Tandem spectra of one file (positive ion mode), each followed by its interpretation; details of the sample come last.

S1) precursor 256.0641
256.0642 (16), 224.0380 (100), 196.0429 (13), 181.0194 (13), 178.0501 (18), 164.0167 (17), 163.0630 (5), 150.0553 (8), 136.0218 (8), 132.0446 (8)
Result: C11H14NO4S+; most likely C11H13NO4S as [M+H]+. No structure assigned. Eluted at 3.1 min.

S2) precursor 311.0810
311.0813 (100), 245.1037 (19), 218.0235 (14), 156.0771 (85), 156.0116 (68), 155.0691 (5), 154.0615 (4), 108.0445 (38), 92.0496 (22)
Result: Level 2: Sulfadimethoxine | C12H14N4O4S | [M+H]+ | COc1cc(NS(=O)(=O)c2ccc(N)cc2)nc(OC)n1 The spectrum does not separate it from Sulfadoxine (COc1ncnc(NS(=O)(=O)c2ccc(N)cc2)c1OC). Compound class: Benzenoids / Benzene and substituted derivatives. Eluted at 3.1 min.

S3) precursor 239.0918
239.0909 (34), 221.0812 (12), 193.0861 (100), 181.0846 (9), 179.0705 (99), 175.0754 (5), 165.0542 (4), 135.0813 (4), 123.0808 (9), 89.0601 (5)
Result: C12H15O5+; most likely C12H14O5 as [M+H]+. No structure assigned. Eluted at 3.2 min.
Candidates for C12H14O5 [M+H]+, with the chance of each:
3-carboxy-4-methyl-5-propylene-2-furanpropanoic acid, CC=Cc1oc(CCC(=O)O)c(C(=O)O)c1C, p=0.22
3,4-dimethyl-5-carboxyethyl-2-furanacrylic acid, Cc1c(C=CC(=O)O)oc(CCC(=O)O)c1C, p=0.14
CC1=CC(=O)C(CC(=O)O)(CC(=O)O)C(C)=C1, p=0.04
CC1=CC=C(C)C(CC(=O)O)(CC(=O)O)C1=O, p=0.03
none of these, p=0.57

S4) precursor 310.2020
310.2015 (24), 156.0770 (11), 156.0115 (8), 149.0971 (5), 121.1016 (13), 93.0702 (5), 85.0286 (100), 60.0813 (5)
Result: Level 3: CAR 10:3 | C17H27NO4 | [M+H]+. Eluted at 3.3 min.

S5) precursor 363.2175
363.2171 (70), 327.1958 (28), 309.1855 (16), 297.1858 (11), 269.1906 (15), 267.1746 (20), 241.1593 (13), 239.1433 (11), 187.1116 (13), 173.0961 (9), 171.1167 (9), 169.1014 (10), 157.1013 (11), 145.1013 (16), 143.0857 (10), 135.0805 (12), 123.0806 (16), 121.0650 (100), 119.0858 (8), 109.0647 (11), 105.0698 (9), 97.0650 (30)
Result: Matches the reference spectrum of Hydrocortisone. Formula C21H30O5, ion [M+H]+, structure O=C(CO)C1(O)CCC2C3CCC4=CC(=O)CCC4(C)C3C(O)CC21C. Eluted at 3.3 min.

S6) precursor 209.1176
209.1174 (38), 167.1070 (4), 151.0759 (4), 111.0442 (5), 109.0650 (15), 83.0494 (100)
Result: Composition C12H17O3+; not identified further. Eluted at 3.3 min.

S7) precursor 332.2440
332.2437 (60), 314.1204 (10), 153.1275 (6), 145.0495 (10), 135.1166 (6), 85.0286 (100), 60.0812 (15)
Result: Fragments are those of a acylcarnitine. Mass fits CAR 10:0;O, C17H33NO5, as [M+H]+. Eluted at 3.3 min.

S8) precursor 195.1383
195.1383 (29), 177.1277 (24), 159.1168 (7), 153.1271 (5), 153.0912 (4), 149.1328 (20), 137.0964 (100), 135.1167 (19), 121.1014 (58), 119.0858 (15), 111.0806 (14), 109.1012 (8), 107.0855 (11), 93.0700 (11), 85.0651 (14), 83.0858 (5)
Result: Composition C12H19O2+; not identified further. Eluted at 3.3 min.
Candidates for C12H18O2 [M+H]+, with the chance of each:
3,4,4-trimethyl-5-(2-oxopropyl)cyclohex-2-en-1-one, CC(=O)CC1CC(=O)C=C(C)C1(C)C, p=0.11
7,7-dimethyl-1-(2-oxopropyl)bicyclo[2.2.1]heptan-2-one, CC(=O)CC12CCC(CC1=O)C2(C)C, p=0.07
none of these, p=0.82

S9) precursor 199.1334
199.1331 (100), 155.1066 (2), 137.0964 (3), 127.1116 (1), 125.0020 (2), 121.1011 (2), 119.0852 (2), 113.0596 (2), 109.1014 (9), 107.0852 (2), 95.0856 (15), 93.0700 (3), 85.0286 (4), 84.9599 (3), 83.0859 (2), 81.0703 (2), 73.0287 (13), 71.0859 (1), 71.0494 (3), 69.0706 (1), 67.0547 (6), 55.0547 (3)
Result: Composition C11H19O3+; not identified further. Eluted at 3.4 min.

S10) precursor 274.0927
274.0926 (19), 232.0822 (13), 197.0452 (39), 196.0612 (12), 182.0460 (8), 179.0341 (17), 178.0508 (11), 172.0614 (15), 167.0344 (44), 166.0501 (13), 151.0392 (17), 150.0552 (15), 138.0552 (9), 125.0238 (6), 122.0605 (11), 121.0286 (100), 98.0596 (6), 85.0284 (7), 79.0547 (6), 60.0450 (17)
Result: Composition C11H16NO7+; not identified further. Likely class: Organooxygen compounds. Eluted at 3.6 min.

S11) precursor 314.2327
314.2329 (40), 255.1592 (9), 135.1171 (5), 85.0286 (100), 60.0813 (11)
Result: [M]+ of CAR 10:1, C17H32NO4; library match, given at the level the spectrum supports. (acylcarnitine). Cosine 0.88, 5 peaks. Eluted at 3.6 min.

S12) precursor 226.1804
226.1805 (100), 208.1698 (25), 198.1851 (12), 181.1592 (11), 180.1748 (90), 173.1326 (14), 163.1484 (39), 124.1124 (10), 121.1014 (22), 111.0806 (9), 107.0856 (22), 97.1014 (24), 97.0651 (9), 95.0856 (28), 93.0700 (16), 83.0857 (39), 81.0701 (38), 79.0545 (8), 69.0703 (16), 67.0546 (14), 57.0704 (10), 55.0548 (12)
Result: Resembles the [M+H-H2O]+ spectrum of FA 13:1;O2 (m/z 227.1642); the precursor differs by +HN -O. Ion formula C13H24NO2+. Likely change: O replaced by NH (such as acid to amide). The formula is firmer than the structure. Eluted at 3.6 min.

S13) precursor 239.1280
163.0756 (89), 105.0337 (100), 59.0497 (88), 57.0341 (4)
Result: C13H19O4+; most likely C13H18O4 as [M+H]+. No structure assigned. Eluted at 3.7 min.
Candidates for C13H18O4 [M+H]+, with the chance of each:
2-[2-(2-methoxyethoxy)ethoxy]-1-phenylethanone, COCCOCCOCC(=O)c1ccccc1, p=0.14
1-(2-hydroxypropoxy)propan-2-yl benzoate, CC(O)COCC(C)OC(=O)c1ccccc1, p=0.09
none of these, p=0.77

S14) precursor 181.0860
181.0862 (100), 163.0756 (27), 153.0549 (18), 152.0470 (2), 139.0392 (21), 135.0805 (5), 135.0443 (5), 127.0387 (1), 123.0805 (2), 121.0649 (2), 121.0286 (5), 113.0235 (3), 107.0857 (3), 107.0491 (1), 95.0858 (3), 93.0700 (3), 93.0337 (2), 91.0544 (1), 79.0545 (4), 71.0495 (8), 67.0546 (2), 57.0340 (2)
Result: C10H13O3+; most likely C10H12O3 as [M+H]+. No structure assigned. Eluted at 3.7 min.
Candidates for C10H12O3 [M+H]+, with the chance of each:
1-(2,4-Dihydroxyphenyl)-1-butanone, CCCC(=O)c1ccc(O)cc1O, p=0.07
4-hydroxy-6-[(E)-pent-1-enyl]pyran-2-one, CCCC=Cc1cc(O)cc(=O)o1, p=0.05
none of these, p=0.88

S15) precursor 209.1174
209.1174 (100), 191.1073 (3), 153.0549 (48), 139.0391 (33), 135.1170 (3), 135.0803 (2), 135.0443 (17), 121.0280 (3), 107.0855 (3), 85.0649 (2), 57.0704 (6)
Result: Composition C12H17O3+; not identified further. Eluted at 3.8 min.

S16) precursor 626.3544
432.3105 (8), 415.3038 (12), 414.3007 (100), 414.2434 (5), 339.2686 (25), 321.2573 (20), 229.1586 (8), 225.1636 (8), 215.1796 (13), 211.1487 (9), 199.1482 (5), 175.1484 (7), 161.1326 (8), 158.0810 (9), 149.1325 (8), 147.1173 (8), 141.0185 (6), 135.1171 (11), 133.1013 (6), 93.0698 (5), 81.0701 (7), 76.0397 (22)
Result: C32H52NO11+; most likely C32H51NO11 as [M+H]+. No structure assigned. Likely class: Steroids and steroid derivatives. Eluted at 3.8 min.
Candidates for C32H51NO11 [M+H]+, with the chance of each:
Glycochenodeoxycholic acid 3-glucuronide, CC(CCC(=O)NCC(=O)O)C1CCC2C3C(O)CC4CC(OC5OC(C(=O)O)C(O)C(O)C5O)CCC4(C)C3CCC12C, p=0.17
CC(CCC(=O)NCC(=O)O)C1CCC2C3CCC4CC(OC5OC(C(=O)O)C(O)C(O)C5O)CCC4(C)C3CC(O)C12C (in silico), p=0.12
none of these, p=0.71

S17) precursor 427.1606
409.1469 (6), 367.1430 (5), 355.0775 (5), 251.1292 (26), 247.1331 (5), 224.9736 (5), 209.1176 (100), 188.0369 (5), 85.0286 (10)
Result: Composition C20H27O10+; not identified further. Eluted at 3.8 min.

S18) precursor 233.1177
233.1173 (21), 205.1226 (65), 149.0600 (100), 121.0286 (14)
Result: Composition C14H17O3+; not identified further. Likely class: Organooxygen compounds. Eluted at 3.9 min.

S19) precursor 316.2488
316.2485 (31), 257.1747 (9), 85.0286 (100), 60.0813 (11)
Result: Level 3: CAR 10:0 | C17H33NO4 | [M+H]+. Eluted at 3.9 min.

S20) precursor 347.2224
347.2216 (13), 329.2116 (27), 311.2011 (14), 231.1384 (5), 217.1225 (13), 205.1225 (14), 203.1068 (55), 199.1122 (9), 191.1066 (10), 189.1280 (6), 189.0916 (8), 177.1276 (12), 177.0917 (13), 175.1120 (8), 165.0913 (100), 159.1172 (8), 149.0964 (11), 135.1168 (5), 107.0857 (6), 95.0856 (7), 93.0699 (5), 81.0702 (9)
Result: Composition C21H31O4+; not identified further. Eluted at 3.9 min.

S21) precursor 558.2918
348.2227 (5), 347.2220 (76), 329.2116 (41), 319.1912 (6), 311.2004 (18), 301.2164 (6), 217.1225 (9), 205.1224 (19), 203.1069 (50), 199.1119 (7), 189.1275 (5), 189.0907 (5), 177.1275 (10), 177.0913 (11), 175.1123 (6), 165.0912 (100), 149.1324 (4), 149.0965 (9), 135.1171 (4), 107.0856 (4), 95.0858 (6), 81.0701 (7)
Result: C27H44NO11+; most likely C27H40O11 as [M+NH4]+. No structure assigned. Eluted at 3.9 min.

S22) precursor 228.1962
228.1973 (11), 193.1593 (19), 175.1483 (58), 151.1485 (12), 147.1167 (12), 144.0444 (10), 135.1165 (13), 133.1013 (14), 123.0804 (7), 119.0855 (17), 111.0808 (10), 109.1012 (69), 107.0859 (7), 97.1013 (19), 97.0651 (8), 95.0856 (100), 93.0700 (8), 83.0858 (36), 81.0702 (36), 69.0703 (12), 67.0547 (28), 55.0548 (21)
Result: Composition C13H26NO2+; not identified further. Likely class: Fatty Acyls. Eluted at 3.9 min.

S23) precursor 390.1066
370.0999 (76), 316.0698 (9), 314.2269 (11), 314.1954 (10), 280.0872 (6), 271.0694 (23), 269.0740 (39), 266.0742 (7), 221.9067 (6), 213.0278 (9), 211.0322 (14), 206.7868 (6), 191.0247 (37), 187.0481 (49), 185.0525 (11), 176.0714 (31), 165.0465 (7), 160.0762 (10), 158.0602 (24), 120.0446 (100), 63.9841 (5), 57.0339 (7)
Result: Tentative: Ostarine (C19H14F3N3O3, [M+H]+), CC(O)(COc1ccc(C#N)cc1)C(=O)Nc1ccc(C#N)c(C(F)(F)F)c1, or a close isomer. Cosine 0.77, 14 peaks. Eluted at 3.9 min.

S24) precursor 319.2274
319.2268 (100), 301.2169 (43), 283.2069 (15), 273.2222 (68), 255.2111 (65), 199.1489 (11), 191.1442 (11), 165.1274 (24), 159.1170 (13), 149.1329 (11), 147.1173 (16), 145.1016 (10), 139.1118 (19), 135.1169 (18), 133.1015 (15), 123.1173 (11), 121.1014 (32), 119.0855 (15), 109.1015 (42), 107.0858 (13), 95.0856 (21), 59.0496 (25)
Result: Composition C20H31O3+; not identified further. Likely class: Prenol lipids. Eluted at 4.0 min.

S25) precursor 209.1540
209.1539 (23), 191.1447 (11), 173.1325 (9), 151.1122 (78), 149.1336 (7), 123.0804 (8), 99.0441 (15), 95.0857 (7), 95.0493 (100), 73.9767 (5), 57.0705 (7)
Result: Composition C13H21O2+; not identified further. Eluted at 4.0 min.

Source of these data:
Sample origin: Homo sapiens
Acquired on: Q Exactive
Clinical group: osteoarthritis
Material: plasma
Study: 05122022 Osteoarthritis plasma
